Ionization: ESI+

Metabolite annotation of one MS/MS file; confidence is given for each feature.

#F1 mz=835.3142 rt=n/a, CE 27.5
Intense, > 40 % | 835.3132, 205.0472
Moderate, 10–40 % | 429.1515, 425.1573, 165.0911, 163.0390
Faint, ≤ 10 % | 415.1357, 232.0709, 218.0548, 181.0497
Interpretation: Unknown.

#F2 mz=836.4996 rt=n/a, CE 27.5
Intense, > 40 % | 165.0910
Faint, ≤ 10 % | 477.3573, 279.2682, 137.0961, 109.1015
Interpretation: Unassigned.

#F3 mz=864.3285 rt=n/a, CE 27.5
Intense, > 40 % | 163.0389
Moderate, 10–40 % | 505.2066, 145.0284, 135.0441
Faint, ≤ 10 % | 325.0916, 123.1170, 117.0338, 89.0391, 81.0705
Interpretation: C41H54NO19+; most likely C41H50O19 as [M+NH4]+. No structure assigned. (p = 0.97).
Fragment ions: 505.2066 C26H33O10+; 163.0389 C9H7O3+; 145.0284 C9H5O2+; 135.0441 C8H7O2+; 117.0338 C8H5O+; 89.0391 C7H5+

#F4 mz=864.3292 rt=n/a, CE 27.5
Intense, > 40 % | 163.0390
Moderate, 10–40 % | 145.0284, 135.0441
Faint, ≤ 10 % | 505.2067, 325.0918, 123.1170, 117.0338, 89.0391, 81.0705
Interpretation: C41H54NO19+; most likely C41H50O19 as [M+NH4]+. No structure assigned. (p = 0.97).
Fragment ions: 505.2067 C26H33O10+; 325.0918 C15H17O8+; 163.0390 C9H7O3+; 145.0284 C9H5O2+; 135.0441 C8H7O2+; 117.0338 C8H5O+; 89.0391 C7H5+

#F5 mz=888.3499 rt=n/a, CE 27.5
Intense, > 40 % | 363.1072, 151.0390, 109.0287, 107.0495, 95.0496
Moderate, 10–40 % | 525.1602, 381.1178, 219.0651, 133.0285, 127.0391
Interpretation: C40H58NO21+; most likely C40H54O21 as [M+NH4]+. No structure assigned. (p = 0.97).
Fragment ions: 525.1602 C24H29O13+; 381.1178 C18H21O9+; 363.1072 C18H19O8+; 219.0651 C12H11O4+; 151.0390 C8H7O3+; 133.0285 C8H5O2+; 127.0391 C6H7O3+; 109.0287 C6H5O2+; 107.0495 C7H7O+; 95.0496 C6H7O+

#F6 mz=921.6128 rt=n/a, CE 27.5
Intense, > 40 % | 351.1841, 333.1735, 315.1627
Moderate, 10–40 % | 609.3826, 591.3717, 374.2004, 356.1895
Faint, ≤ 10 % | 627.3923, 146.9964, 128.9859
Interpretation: Unknown.

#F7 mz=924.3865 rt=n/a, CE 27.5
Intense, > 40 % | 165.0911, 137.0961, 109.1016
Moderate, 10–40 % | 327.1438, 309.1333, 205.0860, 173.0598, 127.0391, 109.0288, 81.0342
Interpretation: C44H62NO20+; most likely C44H58O20 as [M+NH4]+. No structure assigned. (p = 0.92).
Fragment ions: 327.1438 C16H23O7+; 309.1333 C16H21O6+; 205.0860 C12H13O3+; 173.0598 C11H9O2+; 165.0911 C10H13O2+; 137.0961 C9H13O+; 127.0391 C6H7O3+; 109.1016 C8H13+; 109.0288 C6H5O2+; 81.0342 C5H5O+

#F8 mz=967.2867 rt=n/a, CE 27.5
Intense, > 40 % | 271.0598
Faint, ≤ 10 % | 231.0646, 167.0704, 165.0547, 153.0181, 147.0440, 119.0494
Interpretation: No confident match or formula.

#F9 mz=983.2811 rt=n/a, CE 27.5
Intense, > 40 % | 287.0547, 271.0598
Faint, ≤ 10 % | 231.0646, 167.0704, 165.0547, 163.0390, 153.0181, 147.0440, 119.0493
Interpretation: Unknown.

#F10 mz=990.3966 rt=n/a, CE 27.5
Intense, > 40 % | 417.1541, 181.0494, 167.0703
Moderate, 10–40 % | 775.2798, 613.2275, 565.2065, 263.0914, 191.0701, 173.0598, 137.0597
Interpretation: C48H64NO21+; most likely C48H60O21 as [M+NH4]+. No structure assigned. Likely class: Lignan glycosides. (p = 0.98).
Fragment ions: 613.2275 C32H37O12+; 565.2065 C31H33O10+; 417.1541 C22H25O8+; 263.0914 C14H15O5+; 191.0701 C11H11O3+; 181.0494 C9H9O4+; 173.0598 C11H9O2+; 167.0703 C9H11O3+; 137.0597 C8H9O2+

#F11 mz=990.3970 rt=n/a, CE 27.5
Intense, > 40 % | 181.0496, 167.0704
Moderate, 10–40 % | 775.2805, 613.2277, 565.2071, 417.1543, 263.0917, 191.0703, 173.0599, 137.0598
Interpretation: C48H64NO21+; most likely C48H60O21 as [M+NH4]+. No structure assigned. Likely class: Lignan glycosides. (p = 0.98).
Fragment ions: 775.2805 C38H47O17+; 613.2277 C32H37O12+; 565.2071 C31H33O10+; 417.1543 C22H25O8+; 263.0917 C14H15O5+; 191.0703 C11H11O3+; 181.0496 C9H9O4+; 173.0599 C11H9O2+; 167.0704 C9H11O3+; 137.0598 C8H9O2+

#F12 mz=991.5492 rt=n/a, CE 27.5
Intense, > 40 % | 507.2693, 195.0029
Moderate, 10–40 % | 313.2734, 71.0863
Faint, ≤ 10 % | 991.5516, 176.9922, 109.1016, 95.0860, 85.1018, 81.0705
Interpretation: Composition C44H90NaO18P2+; not identified further. Likely class: Glycerophospholipids. (p = 0.91).
Fragment ions: 991.5516 C44H90NaO18P2+ precursor; 313.2734 C19H37O3+; 195.0029 C3H9NaO6P+; 176.9922 C3H7NaO5P+; 95.0860 C7H11+; 85.1018 C6H13+; 81.0705 C6H9+; 71.0863 C5H11+

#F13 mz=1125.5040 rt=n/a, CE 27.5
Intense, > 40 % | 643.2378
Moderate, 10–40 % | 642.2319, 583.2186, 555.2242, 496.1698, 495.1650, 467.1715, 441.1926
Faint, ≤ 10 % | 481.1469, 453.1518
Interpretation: No annotation.

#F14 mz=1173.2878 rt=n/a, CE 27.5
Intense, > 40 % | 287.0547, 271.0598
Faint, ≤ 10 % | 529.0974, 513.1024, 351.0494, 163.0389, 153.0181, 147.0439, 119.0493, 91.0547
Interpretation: No annotation.
